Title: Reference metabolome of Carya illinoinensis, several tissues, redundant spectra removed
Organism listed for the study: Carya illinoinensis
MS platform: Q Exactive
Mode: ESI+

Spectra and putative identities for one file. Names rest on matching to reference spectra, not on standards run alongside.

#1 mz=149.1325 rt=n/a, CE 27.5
65.039/0.63 [C5H5+ (C6H12 lost)]
79.055/0.25 [C6H7+ (C5H10 lost)]
91.055/0.43 [C7H7+ (C4H10 lost)]
93.034/0.14
93.070/0.47 [C7H9+ (C4H8 lost)]
95.050/0.07
103.055/0.14
105.070/0.50 [C8H9+ (C3H8 lost)]
107.086/0.49 [C8H11+ (C3H6 lost)]
111.044/0.11
119.086/0.11 [C9H11+ (C2H6 lost)]
121.029/0.68
121.040/0.17
121.065/0.20
121.101/1.00 [C9H13+ (C2H4 lost)]
123.081/0.08
131.049/0.07
149.132/0.14 [C11H17+ precursor]
Assignment: Ion formula C11H17+; adduct and structure open. Confidence 1.00.

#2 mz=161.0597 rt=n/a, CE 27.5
55.019/0.04 [C3H3O+ (C7H6O lost)]
79.055/0.19 [C6H7+ (C4H2O2 lost)]
90.047/0.03
91.055/0.06 [C7H7+ (C3H2O2 lost)]
95.050/0.04 [C6H7O+ (C4H2O lost)]
103.055/0.25 [C8H7+ (C2H2O2 lost)]
105.070/1.00 [C8H9+ (C2O2 lost)]
106.074/0.03
115.055/0.30 [C9H7+ (CH2O2 lost)]
118.042/0.20 [C8H6O+•]
119.086/0.04
131.049/0.05 [C9H7O+ (CH2O lost)]
133.065/0.51 [C9H9O+ (CO lost)]
143.060/0.05
144.081/0.42
161.060/0.16 [C10H9O2+ precursor]
Assignment: Ion formula C10H9O2+; adduct and structure open. Confidence 1.00.

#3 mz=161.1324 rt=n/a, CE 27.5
55.055/0.05 [C4H7+ (C8H10 lost)]
69.071/0.06 [C5H9+ (C7H8 lost)]
79.055/0.04 [C6H7+ (C6H10 lost)]
81.071/0.05 [C6H9+ (C6H8 lost)]
91.055/0.12 [C7H7+ (C5H10 lost)]
93.070/0.04
105.070/0.77 [C8H9+ (C4H8 lost)]
117.070/0.04
119.086/1.00 [C9H11+ (C3H6 lost)]
120.089/0.04
131.086/0.04 [C10H11+ (C2H6 lost)]
133.101/0.27 [C10H13+ (C2H4 lost)]
159.117/0.04
161.132/0.74 [C12H17+ precursor]
Assignment: Ion formula C12H17+; adduct and structure open. Confidence 0.99.

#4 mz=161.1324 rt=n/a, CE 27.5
55.055/0.09 [C4H7+ (C8H10 lost)]
67.055/0.04 [C5H7+ (C7H10 lost)]
69.071/0.09 [C5H9+ (C7H8 lost)]
79.055/0.13 [C6H7+ (C6H10 lost)]
81.071/0.13 [C6H9+ (C6H8 lost)]
91.055/0.28 [C7H7+ (C5H10 lost)]
93.070/0.12 [C7H9+ (C5H8 lost)]
103.055/0.06 [C8H7+ (C4H10 lost)]
105.070/1.00 [C8H9+ (C4H8 lost)]
107.086/0.06 [C8H11+ (C4H6 lost)]
115.055/0.15
117.070/0.08 [C9H9+ (C3H8 lost)]
118.065/0.07
119.086/0.83 [C9H11+ (C3H6 lost)]
131.085/0.08 [C10H11+ (C2H6 lost)]
133.065/0.44
133.101/0.47 [C10H13+ (C2H4 lost)]
161.132/0.63 [C12H17+ precursor]
Assignment: Ion formula C12H17+; adduct and structure open. Confidence 1.00.
Possible structures for C12H18O [M+H-H2O]+ (probability): 13% 1-ethenyl-2-methyl-5-prop-1-en-2-ylcyclohex-2-en-1-ol, C=CC1(O)CC(C(=C)C)CC=C1C; 7% CC1(C)C2CC=C(C3(O)CC3)C1C2; 4% 3-(6,6-dimethyl-2-bicyclo[3.1.1]hept-2-enyl)prop-2-en-1-ol, CC1(C)C2CC=C(C=CCO)C1C2; 3% 4,7-dimethyl-2,3,4,4a,5,6-hexahydronaphthalen-2-ol, CC1=CC2=CC(O)CC(C)C2CC1; 73% something else

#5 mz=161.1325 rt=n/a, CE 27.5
91.055/0.09 [C7H7+ (C5H10 lost)]
105.070/0.55 [C8H9+ (C4H8 lost)]
117.070/0.03
119.086/1.00 [C9H11+ (C3H6 lost)]
120.089/0.03
133.101/0.18 [C10H13+ (C2H4 lost)]
161.133/0.26 [C12H17+ precursor]
Assignment: Ion formula C12H17+; adduct and structure open. Confidence 1.00.

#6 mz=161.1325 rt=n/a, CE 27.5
91.055/0.07 [C7H7+ (C5H10 lost)]
105.070/0.28 [C8H9+ (C4H8 lost)]
119.086/1.00 [C9H11+ (C3H6 lost)]
120.089/0.03
133.101/0.06 [C10H13+ (C2H4 lost)]
161.133/0.14 [C12H17+ precursor]
Assignment: Ion formula C12H17+; adduct and structure open. Confidence 1.00.

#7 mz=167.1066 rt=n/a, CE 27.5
59.050/0.05 [C3H7O+ (C7H8O lost)]
67.055/0.06 [C5H7+ (C5H8O2 lost)]
79.055/0.22 [C6H7+ (C4H8O2 lost)]
81.071/0.40 [C6H9+ (C4H6O2 lost)]
91.055/0.06 [C7H7+ (C3H8O2 lost)]
93.070/0.30 [C7H9+ (C3H6O2 lost)]
95.050/0.05 [C6H7O+ (C4H8O lost)]
95.086/0.13 [C7H11+ (C3H4O2 lost)]
97.065/0.08 [C6H9O+ (C4H6O lost)]
105.070/0.18 [C8H9+ (C2H6O2 lost)]
107.086/0.12 [C8H11+ (C2H4O2 lost)]
121.101/1.00 [C9H13+ (CH2O2 lost)]
123.081/0.05 [C8H11O+ (C2H4O lost)]
123.117/0.13 [C9H15+ (CO2 lost)]
125.060/0.09 [C7H9O2+ (C3H6 lost)]
139.112/0.17 [C9H15O+ (CO lost)]
149.096/0.10 [C10H13O+ (H2O lost)]
167.107/0.09 [C10H15O2+ precursor]
Assignment: Ion C10H15O2+, likely [M+H]+ of C10H14O2; structure open. Confidence 0.95.
Possible structures for C10H14O2 [M+H]+ (probability): 8% Nepetalactone, CC1=COC(=O)C2C(C)CCC12; 8% 3-propan-2-ylidene-5-prop-1-en-2-yloxolan-2-one, C=C(C)C1CC(=C(C)C)C(=O)O1; 4% Mintlactone, CC1=C2CCC(C)CC2OC1=O; 4% 2,4-dimethyl-3-(2-methylprop-1-enyl)-2H-furan-5-one, CC(C)=CC1=C(C)C(=O)OC1C; 76% something else

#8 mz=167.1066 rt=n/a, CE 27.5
67.055/0.16 [C5H7+ (C5H8O2 lost)]
69.071/0.16 [C5H9+ (C5H6O2 lost)]
78.047/0.15 [C6H6+•]
79.055/0.35 [C6H7+ (C4H8O2 lost)]
81.071/0.37 [C6H9+ (C4H6O2 lost)]
91.055/0.12 [C7H7+ (C3H8O2 lost)]
93.070/0.54 [C7H9+ (C3H6O2 lost)]
95.086/0.15 [C7H11+ (C3H4O2 lost)]
105.070/0.19 [C8H9+ (C2H6O2 lost)]
107.086/0.21 [C8H11+ (C2H4O2 lost)]
111.044/0.12 [C6H7O2+ (C4H8 lost)]
121.101/1.00 [C9H13+ (CH2O2 lost)]
123.044/0.29 [C7H7O2+ (C3H8 lost)]
123.117/0.11 [C9H15+ (CO2 lost)]
125.060/0.10 [C7H9O2+ (C3H6 lost)]
139.112/0.12 [C9H15O+ (CO lost)]
149.096/0.18 [C10H13O+ (H2O lost)]
167.107/0.28 [C10H15O2+ precursor]
Assignment: Ion C10H15O2+, likely [M+H]+ of C10H14O2; structure open. Confidence 0.95.
Possible structures for C10H14O2 [M+H]+ (probability): 8% Nepetalactone, CC1=COC(=O)C2C(C)CCC12; 8% 3-propan-2-ylidene-5-prop-1-en-2-yloxolan-2-one, C=C(C)C1CC(=C(C)C)C(=O)O1; 4% Mintlactone, CC1=C2CCC(C)CC2OC1=O; 4% 2,4-dimethyl-3-(2-methylprop-1-enyl)-2H-furan-5-one, CC(C)=CC1=C(C)C(=O)OC1C; 76% something else

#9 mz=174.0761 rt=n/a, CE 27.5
57.034/0.11 [C3H5O+ (C4H7NO3 lost)]
60.045/0.43 [C2H6NO+ (C5H6O3 lost)]
68.050/0.05 [C4H6N+ (C3H6O4 lost)]
69.034/0.18 [C4H5O+ (C3H7NO3 lost)]
84.045/0.37 [C4H6NO+ (C3H6O3 lost)]
85.029/0.16 [C4H5O2+ (C3H7NO2 lost)]
91.055/0.13
96.045/0.14 [C5H6NO+ (C2H6O3 lost)]
97.029/1.00 [C5H5O2+ (C2H7NO2 lost)]
98.985/0.06
102.055/0.08 [C4H8NO2+ (C3H4O2 lost)]
114.055/0.37 [C5H8NO2+ (C2H4O2 lost)]
115.039/0.08 [C5H7O3+ (C2H5NO lost)]
119.049/0.06
119.086/0.05
132.066/0.04 [C5H10NO3+ (C2H2O lost)]
147.044/0.05
174.076/0.74 [C7H12NO4+ precursor]
Assignment: Ion formula C7H12NO4+; adduct and structure open. Confidence 1.00.

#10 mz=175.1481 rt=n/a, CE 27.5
91.055/0.13 [C7H7+ (C6H12 lost)]
98.985/0.17
105.070/0.22 [C8H9+ (C5H10 lost)]
119.086/1.00 [C9H11+ (C4H8 lost)]
131.086/0.03
133.101/0.96 [C10H13+ (C3H6 lost)]
147.044/0.08
147.117/0.04 [C11H15+ (C2H4 lost)]
175.148/0.32 [C13H19+ precursor]
Assignment: Ion formula C13H19+; adduct and structure open. Confidence 1.00.
Possible structures for C13H20O [M+H-H2O]+ (probability): 12% 2,5,5-trimethyl-1,3,6,7-tetrahydronaphthalen-2-ol, CC1(O)CC=C2C(=CCCC2(C)C)C1; 3% CC1=CC2=CC(O)CC(C)(C)C2CC1 (in silico); 85% something else

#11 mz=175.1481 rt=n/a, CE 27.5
55.055/0.07 [C4H7+ (C9H12 lost)]
67.055/0.07 [C5H7+ (C8H12 lost)]
69.071/0.18 [C5H9+ (C8H10 lost)]
79.055/0.07 [C6H7+ (C7H12 lost)]
81.071/0.19 [C6H9+ (C7H10 lost)]
91.055/0.38 [C7H7+ (C6H12 lost)]
93.070/0.11 [C7H9+ (C6H10 lost)]
95.086/0.19 [C7H11+ (C6H8 lost)]
98.985/0.44
105.070/0.66 [C8H9+ (C5H10 lost)]
107.086/0.13 [C8H11+ (C5H8 lost)]
117.070/0.07 [C9H9+ (C4H10 lost)]
119.086/0.94 [C9H11+ (C4H8 lost)]
131.086/0.08 [C10H11+ (C3H8 lost)]
133.101/0.69 [C10H13+ (C3H6 lost)]
147.044/0.11
147.117/0.20 [C11H15+ (C2H4 lost)]
175.148/1.00 [C13H19+ precursor]
Assignment: Ion formula C13H19+; adduct and structure open. Confidence 1.00.
Possible structures for C13H20O [M+H-H2O]+ (probability): 12% 2,5,5-trimethyl-1,3,6,7-tetrahydronaphthalen-2-ol, CC1(O)CC=C2C(=CCCC2(C)C)C1; 3% CC1=CC2=CC(O)CC(C)(C)C2CC1 (in silico); 85% something else

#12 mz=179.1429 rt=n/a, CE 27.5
55.055/0.29 [C4H7+ (C8H12O lost)]
67.055/0.94 [C5H7+ (C7H12O lost)]
79.055/0.72 [C6H7+ (C6H12O lost)]
81.034/0.24 [C5H5O+ (C7H14 lost)]
81.071/1.00 [C6H9+ (C6H10O lost)]
83.050/0.33 [C5H7O+ (C7H12 lost)]
91.055/0.74 [C7H7+ (C5H12O lost)]
93.070/0.49 [C7H9+ (C5H10O lost)]
95.086/0.82 [C7H11+ (C5H8O lost)]
97.065/0.34 [C6H9O+ (C6H10 lost)]
105.070/0.49 [C8H9+ (C4H10O lost)]
107.086/0.98 [C8H11+ (C4H8O lost)]
119.086/0.49 [C9H11+ (C3H8O lost)]
123.081/0.29 [C8H11O+ (C4H8 lost)]
133.101/0.31 [C10H13+ (C2H6O lost)]
147.044/0.20
161.132/0.52 [C12H17+ (H2O lost)]
179.143/0.69 [C12H19O+ precursor]
Assignment: Ion formula C12H19O+; adduct and structure open. Confidence 1.00.

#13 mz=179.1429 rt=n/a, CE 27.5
67.055/0.67 [C5H7+ (C7H12O lost)]
69.071/0.41 [C5H9+ (C7H10O lost)]
79.055/0.37 [C6H7+ (C6H12O lost)]
81.071/0.74 [C6H9+ (C6H10O lost)]
91.055/0.47 [C7H7+ (C5H12O lost)]
93.070/0.38 [C7H9+ (C5H10O lost)]
95.050/0.27 [C6H7O+ (C6H12 lost)]
95.086/1.00 [C7H11+ (C5H8O lost)]
105.070/0.47 [C8H9+ (C4H10O lost)]
107.086/0.36 [C8H11+ (C4H8O lost)]
109.102/0.53 [C8H13+ (C4H6O lost)]
119.049/0.28
119.086/0.38 [C9H11+ (C3H8O lost)]
123.081/0.36 [C8H11O+ (C4H8 lost)]
133.101/0.28 [C10H13+ (C2H6O lost)]
147.044/0.43
161.132/0.26 [C12H17+ (H2O lost)]
179.143/0.59 [C12H19O+ precursor]
Assignment: Ion formula C12H19O+; adduct and structure open. Confidence 1.00.

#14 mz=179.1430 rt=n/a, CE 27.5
79.055/0.34 [C6H7+ (C6H12O lost)]
81.071/0.64 [C6H9+ (C6H10O lost)]
91.055/0.53 [C7H7+ (C5H12O lost)]
93.070/0.57 [C7H9+ (C5H10O lost)]
95.086/0.79 [C7H11+ (C5H8O lost)]
105.070/0.62 [C8H9+ (C4H10O lost)]
107.086/0.63 [C8H11+ (C4H8O lost)]
109.065/0.71 [C7H9O+ (C5H10 lost)]
109.101/0.34 [C8H13+ (C4H6O lost)]
119.049/0.38
119.086/0.45 [C9H11+ (C3H8O lost)]
121.101/0.68 [C9H13+ (C3H6O lost)]
123.081/0.45 [C8H11O+ (C4H8 lost)]
133.029/0.39
133.101/0.56 [C10H13+ (C2H6O lost)]
147.044/0.45
161.133/0.86 [C12H17+ (H2O lost)]
179.143/1.00 [C12H19O+ precursor]
Assignment: Ion formula C12H19O+; adduct and structure open. Confidence 1.00.

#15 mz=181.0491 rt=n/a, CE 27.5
56.966/0.01
65.039/0.03 [C5H5+ (C4H4O4 lost)]
69.034/0.02 [C4H5O+ (C5H4O3 lost)]
80.026/0.03 [C5H4O+•]
93.034/0.02 [C6H5O+ (C3H4O3 lost)]
95.013/0.04 [C5H3O2+ (C4H6O2 lost)]
95.050/0.08 [C6H7O+ (C3H2O3 lost)]
98.976/0.10
111.044/0.03 [C6H7O2+ (C3H2O2 lost)]
116.986/0.09
123.044/0.02 [C7H7O2+ (C2H2O2 lost)]
125.060/0.04 [C7H9O2+ (C2O2 lost)]
134.996/0.07
138.031/0.17 [C7H6O3+•]
139.039/0.02 [C7H7O3+ (C2H2O lost)]
151.039/0.02 [C8H7O3+ (CH2O lost)]
166.026/0.07 [C8H6O4+•]
181.049/1.00 [C9H9O4+ precursor]
Assignment: Ion formula C9H9O4+; adduct and structure open. Confidence 1.00.

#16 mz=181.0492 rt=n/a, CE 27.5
65.039/0.02 [C5H5+ (C4H4O4 lost)]
69.034/0.02 [C4H5O+ (C5H4O3 lost)]
80.026/0.02 [C5H4O+•]
81.034/0.01 [C5H5O+ (C4H4O3 lost)]
93.034/0.02 [C6H5O+ (C3H4O3 lost)]
95.013/0.04 [C5H3O2+ (C4H6O2 lost)]
95.050/0.07 [C6H7O+ (C3H2O3 lost)]
98.976/0.01
108.021/0.01
109.029/0.01 [C6H5O2+ (C3H4O2 lost)]
111.044/0.02 [C6H7O2+ (C3H2O2 lost)]
123.044/0.02 [C7H7O2+ (C2H2O2 lost)]
125.060/0.04 [C7H9O2+ (C2O2 lost)]
138.031/0.16 [C7H6O3+•]
151.039/0.02 [C8H7O3+ (CH2O lost)]
153.055/0.01 [C8H9O3+ (CO lost)]
166.026/0.09 [C8H6O4+•]
181.049/1.00 [C9H9O4+ precursor]
Assignment: Ion formula C9H9O4+; adduct and structure open. Class: Benzene and substituted derivatives. Confidence 1.00.

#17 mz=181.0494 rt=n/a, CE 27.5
56.966/0.02
65.039/0.03 [C5H5+ (C4H4O4 lost)]
69.034/0.02 [C4H5O+ (C5H4O3 lost)]
80.026/0.03 [C5H4O+•]
93.034/0.02 [C6H5O+ (C3H4O3 lost)]
95.013/0.03 [C5H3O2+ (C4H6O2 lost)]
95.050/0.08 [C6H7O+ (C3H2O3 lost)]
98.976/0.09
111.044/0.04 [C6H7O2+ (C3H2O2 lost)]
116.986/0.11
125.060/0.04 [C7H9O2+ (C2O2 lost)]
134.997/0.11
138.031/0.16 [C7H6O3+•]
151.039/0.02 [C8H7O3+ (CH2O lost)]
153.007/0.02
158.013/0.02
166.026/0.05 [C8H6O4+•]
181.049/1.00 [C9H9O4+ precursor]
Assignment: Ion formula C9H9O4+; adduct and structure open. Confidence 1.00.

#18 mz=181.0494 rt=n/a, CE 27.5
65.039/0.02 [C5H5+ (C4H4O4 lost)]
69.034/0.02 [C4H5O+ (C5H4O3 lost)]
80.026/0.02 [C5H4O+•]
93.034/0.01 [C6H5O+ (C3H4O3 lost)]
95.013/0.03 [C5H3O2+ (C4H6O2 lost)]
95.050/0.07 [C6H7O+ (C3H2O3 lost)]
98.976/0.05
108.021/0.01
111.044/0.02 [C6H7O2+ (C3H2O2 lost)]
116.986/0.04
123.008/0.01
123.044/0.02 [C7H7O2+ (C2H2O2 lost)]
125.060/0.03 [C7H9O2+ (C2O2 lost)]
134.997/0.02
138.031/0.17 [C7H6O3+•]
151.039/0.02 [C8H7O3+ (CH2O lost)]
166.026/0.10 [C8H6O4+•]
181.049/1.00 [C9H9O4+ precursor]
Assignment: Ion formula C9H9O4+; adduct and structure open. Confidence 1.00.

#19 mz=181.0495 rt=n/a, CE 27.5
65.039/0.02 [C5H5+ (C4H4O4 lost)]
69.034/0.02 [C4H5O+ (C5H4O3 lost)]
80.026/0.02 [C5H4O+•]
93.034/0.02 [C6H5O+ (C3H4O3 lost)]
95.013/0.03 [C5H3O2+ (C4H6O2 lost)]
95.050/0.07 [C6H7O+ (C3H2O3 lost)]
98.976/0.02
109.029/0.01 [C6H5O2+ (C3H4O2 lost)]
111.044/0.02 [C6H7O2+ (C3H2O2 lost)]
116.987/0.01
123.008/0.01
123.044/0.02 [C7H7O2+ (C2H2O2 lost)]
125.060/0.03 [C7H9O2+ (C2O2 lost)]
134.996/0.01
138.031/0.15 [C7H6O3+•]
151.039/0.02 [C8H7O3+ (CH2O lost)]
166.026/0.09 [C8H6O4+•]
181.049/1.00 [C9H9O4+ precursor]
Assignment: Ion formula C9H9O4+; adduct and structure open. Confidence 1.00.

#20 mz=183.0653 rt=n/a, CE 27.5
53.039/0.12 [C4H5+ (C5H6O4 lost)]
55.019/0.04 [C3H3O+ (C6H8O3 lost)]
65.039/0.05 [C5H5+ (C4H6O4 lost)]
67.055/0.11 [C5H7+ (C4H4O4 lost)]
95.050/1.00 [C6H7O+ (C3H4O3 lost)]
105.034/0.05
105.045/0.05
123.044/0.83 [C7H7O2+ (C2H4O2 lost)]
123.080/0.03
125.024/0.05 [C6H5O3+ (C3H6O lost)]
140.047/0.29 [C7H8O3+•]
155.070/0.19 [C8H11O3+ (CO lost)]
183.066/0.05 [C9H11O4+ precursor]
Assignment: Syringaldehyde, C9H10O4, [M+H]+, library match (level 2). SMILES COc1cc(C=O)cc(OC)c1O A positional isomer or stereoisomer could give the same spectrum.

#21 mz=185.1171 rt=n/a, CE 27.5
55.055/0.07 [C4H7+ (C6H10O3 lost)]
59.050/0.10 [C3H7O+ (C7H10O2 lost)]
67.055/0.09 [C5H7+ (C5H10O3 lost)]
69.071/0.09 [C5H9+ (C5H8O3 lost)]
71.050/0.47 [C4H7O+ (C6H10O2 lost)]
79.055/0.17 [C6H7+ (C4H10O3 lost)]
81.071/0.53 [C6H9+ (C4H8O3 lost)]
93.070/0.17 [C7H9+ (C3H8O3 lost)]
95.086/0.17 [C7H11+ (C3H6O3 lost)]
97.065/0.17 [C6H9O+ (C4H8O2 lost)]
105.070/0.10 [C8H9+ (C2H8O3 lost)]
121.101/1.00 [C9H13+ (CH2O2 + H2O lost)]
123.117/0.27 [C9H15+ (CH2O3 lost)]
125.060/0.16 [C7H9O2+ (C3H8O lost)]
125.096/0.08 [C8H13O+ (C2H4O2 lost)]
139.112/0.39 [C9H15O+ (CH2O2 lost)]
149.096/0.09 [C10H13O+ (2 H2O lost)]
167.107/0.15 [C10H15O2+ (H2O lost)]
Assignment: Ion C10H17O3+, likely [M+H]+ of C10H16O3; structure open. Confidence 0.92.

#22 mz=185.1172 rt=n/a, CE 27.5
59.050/0.10 [C3H7O+ (C7H10O2 lost)]
67.055/0.08 [C5H7+ (C5H10O3 lost)]
69.071/0.08 [C5H9+ (C5H8O3 lost)]
71.050/0.45 [C4H7O+ (C6H10O2 lost)]
79.055/0.19 [C6H7+ (C4H10O3 lost)]
81.071/0.46 [C6H9+ (C4H8O3 lost)]
93.070/0.18 [C7H9+ (C3H8O3 lost)]
95.086/0.17 [C7H11+ (C3H6O3 lost)]
97.065/0.12 [C6H9O+ (C4H8O2 lost)]
105.070/0.08 [C8H9+ (C2H8O3 lost)]
107.086/0.12 [C8H11+ (C2H6O3 lost)]
121.101/1.00 [C9H13+ (CH2O2 + H2O lost)]
123.117/0.22 [C9H15+ (CH2O3 lost)]
125.060/0.17 [C7H9O2+ (C3H8O lost)]
139.112/0.32 [C9H15O+ (CH2O2 lost)]
149.096/0.09 [C10H13O+ (2 H2O lost)]
167.107/0.16 [C10H15O2+ (H2O lost)]
185.117/0.08 [C10H17O3+ precursor]
Assignment: Ion C10H17O3+, likely [M+H]+ of C10H16O3; structure open. Confidence 0.92.

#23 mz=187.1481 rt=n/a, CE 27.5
81.071/0.06 [C6H9+ (C8H10 lost)]
91.055/0.11 [C7H7+ (C7H12 lost)]
93.070/0.04 [C7H9+ (C7H10 lost)]
95.086/0.05 [C7H11+ (C7H8 lost)]
105.070/0.14 [C8H9+ (C6H10 lost)]
117.070/0.12 [C9H9+ (C5H10 lost)]
119.086/0.25 [C9H11+ (C5H8 lost)]
129.070/0.06 [C10H9+ (C4H10 lost)]
130.078/0.07
131.086/0.29 [C10H11+ (C4H8 lost)]
133.101/0.04 [C10H13+ (C4H6 lost)]
143.085/0.08 [C11H11+ (C3H8 lost)]
145.101/1.00 [C11H13+ (C3H6 lost)]
157.101/0.11 [C12H13+ (C2H6 lost)]
158.109/0.06
159.117/0.19 [C12H15+ (C2H4 lost)]
172.124/0.09
187.148/0.78 [C14H19+ precursor]
Assignment: Ion formula C14H19+; adduct and structure open. Confidence 1.00.

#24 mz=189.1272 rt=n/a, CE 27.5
91.055/0.11 [C7H7+ (C6H10O lost)]
105.070/0.24 [C8H9+ (C5H8O lost)]
119.086/0.36 [C9H11+ (C4H6O lost)]
129.070/0.08 [C10H9+ (C3H8O lost)]
131.086/0.11 [C10H11+ (C3H6O lost)]
133.101/0.34 [C10H13+ (C3H4O lost)]
141.070/0.08 [C11H9+ (C2H8O lost)]
143.085/0.08 [C11H11+ (C2H6O lost)]
147.080/0.19 [C10H11O+ (C3H6 lost)]
147.117/0.20 [C11H15+ (C2H2O lost)]
156.093/0.46 [C12H12+•]
159.081/0.30 [C11H11O+ (C2H6 lost)]
159.117/0.12 [C12H15+ (CH2O lost)]
161.096/0.10 [C11H13O+ (C2H4 lost)]
161.133/0.22 [C12H17+ (CO lost)]
171.117/0.39 [C13H15+ (H2O lost)]
174.104/0.65 [C12H14O+•]
189.127/1.00 [C13H17O+ precursor]
Assignment: Ion formula C13H17O+; adduct and structure open. Confidence 1.00.

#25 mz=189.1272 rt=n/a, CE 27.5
69.034/0.05 [C4H5O+ (C9H12 lost)]
91.055/0.06 [C7H7+ (C6H10O lost)]
105.070/0.10 [C8H9+ (C5H8O lost)]
119.086/0.16 [C9H11+ (C4H6O lost)]
130.078/0.05
131.085/0.07 [C10H11+ (C3H6O lost)]
133.101/0.07 [C10H13+ (C3H4O lost)]
141.070/0.09 [C11H9+ (C2H8O lost)]
143.085/0.07 [C11H11+ (C2H6O lost)]
145.101/0.21 [C11H13+ (C2H4O lost)]
147.044/0.07
147.117/0.16 [C11H15+ (C2H2O lost)]
156.093/0.75 [C12H12+•]
159.080/0.05 [C11H11O+ (C2H6 lost)]
159.117/0.17 [C12H15+ (CH2O lost)]
171.117/0.94 [C13H15+ (H2O lost)]
174.104/0.12 [C12H14O+•]
189.127/1.00 [C13H17O+ precursor]
Assignment: Ion formula C13H17O+; adduct and structure open. Confidence 1.00.

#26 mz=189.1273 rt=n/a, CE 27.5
69.034/0.17 [C4H5O+ (C9H12 lost)]
91.055/0.25 [C7H7+ (C6H10O lost)]
93.070/0.13 [C7H9+ (C6H8O lost)]
105.070/0.60 [C8H9+ (C5H8O lost)]
119.086/0.83 [C9H11+ (C4H6O lost)]
131.086/0.16 [C10H11+ (C3H6O lost)]
133.101/0.34 [C10H13+ (C3H4O lost)]
143.085/0.22 [C11H11+ (C2H6O lost)]
145.101/0.14 [C11H13+ (C2H4O lost)]
147.080/0.26 [C10H11O+ (C3H6 lost)]
147.117/0.44 [C11H15+ (C2H2O lost)]
156.093/0.32 [C12H12+•]
159.080/0.13 [C11H11O+ (C2H6 lost)]
161.096/0.16 [C11H13O+ (C2H4 lost)]
161.132/0.27 [C12H17+ (CO lost)]
171.117/0.37 [C13H15+ (H2O lost)]
174.104/0.13 [C12H14O+•]
189.127/1.00 [C13H17O+ precursor]
Assignment: Ion formula C13H17O+; adduct and structure open. Confidence 1.00.

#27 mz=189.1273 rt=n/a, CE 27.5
69.034/0.06 [C4H5O+ (C9H12 lost)]
91.055/0.11 [C7H7+ (C6H10O lost)]
105.070/0.21 [C8H9+ (C5H8O lost)]
119.086/0.27 [C9H11+ (C4H6O lost)]
129.070/0.06 [C10H9+ (C3H8O lost)]
131.086/0.08 [C10H11+ (C3H6O lost)]
133.101/0.15 [C10H13+ (C3H4O lost)]
141.070/0.12 [C11H9+ (C2H8O lost)]
143.086/0.09 [C11H11+ (C2H6O lost)]
145.101/0.19 [C11H13+ (C2H4O lost)]
147.080/0.09 [C10H11O+ (C3H6 lost)]
147.117/0.17 [C11H15+ (C2H2O lost)]
156.093/0.62 [C12H12+•]
159.081/0.06 [C11H11O+ (C2H6 lost)]
159.117/0.16 [C12H15+ (CH2O lost)]
171.117/0.75 [C13H15+ (H2O lost)]
174.104/0.11 [C12H14O+•]
189.127/1.00 [C13H17O+ precursor]
Assignment: Ion formula C13H17O+; adduct and structure open. Confidence 1.00.

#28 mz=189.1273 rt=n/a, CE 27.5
69.034/0.06 [C4H5O+ (C9H12 lost)]
91.055/0.07 [C7H7+ (C6H10O lost)]
105.070/0.17 [C8H9+ (C5H8O lost)]
119.086/0.21 [C9H11+ (C4H6O lost)]
129.070/0.06 [C10H9+ (C3H8O lost)]
131.086/0.08 [C10H11+ (C3H6O lost)]
133.101/0.10 [C10H13+ (C3H4O lost)]
141.070/0.12 [C11H9+ (C2H8O lost)]
143.086/0.06 [C11H11+ (C2H6O lost)]
145.101/0.18 [C11H13+ (C2H4O lost)]
147.081/0.07 [C10H11O+ (C3H6 lost)]
147.117/0.14 [C11H15+ (C2H2O lost)]
156.093/0.58 [C12H12+•]
159.081/0.07 [C11H11O+ (C2H6 lost)]
159.117/0.14 [C12H15+ (CH2O lost)]
171.117/0.68 [C13H15+ (H2O lost)]
174.104/0.10 [C12H14O+•]
189.127/1.00 [C13H17O+ precursor]
Assignment: Ion formula C13H17O+; adduct and structure open. Confidence 1.00.

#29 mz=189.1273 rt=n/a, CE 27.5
91.055/0.17 [C7H7+ (C6H10O lost)]
95.086/0.08 [C7H11+ (C6H6O lost)]
105.070/0.32 [C8H9+ (C5H8O lost)]
107.086/0.08 [C8H11+ (C5H6O lost)]
119.086/0.52 [C9H11+ (C4H6O lost)]
131.086/0.10 [C10H11+ (C3H6O lost)]
133.101/0.44 [C10H13+ (C3H4O lost)]
147.080/0.17 [C10H11O+ (C3H6 lost)]
147.117/0.34 [C11H15+ (C2H2O lost)]
156.093/0.40 [C12H12+•]
159.081/0.27 [C11H11O+ (C2H6 lost)]
159.117/0.11 [C12H15+ (CH2O lost)]
161.060/0.09
161.096/0.15 [C11H13O+ (C2H4 lost)]
161.132/0.23 [C12H17+ (CO lost)]
171.117/0.35 [C13H15+ (H2O lost)]
174.104/0.55 [C12H14O+•]
189.127/1.00 [C13H17O+ precursor]
Assignment: Ion formula C13H17O+; adduct and structure open. Confidence 1.00.
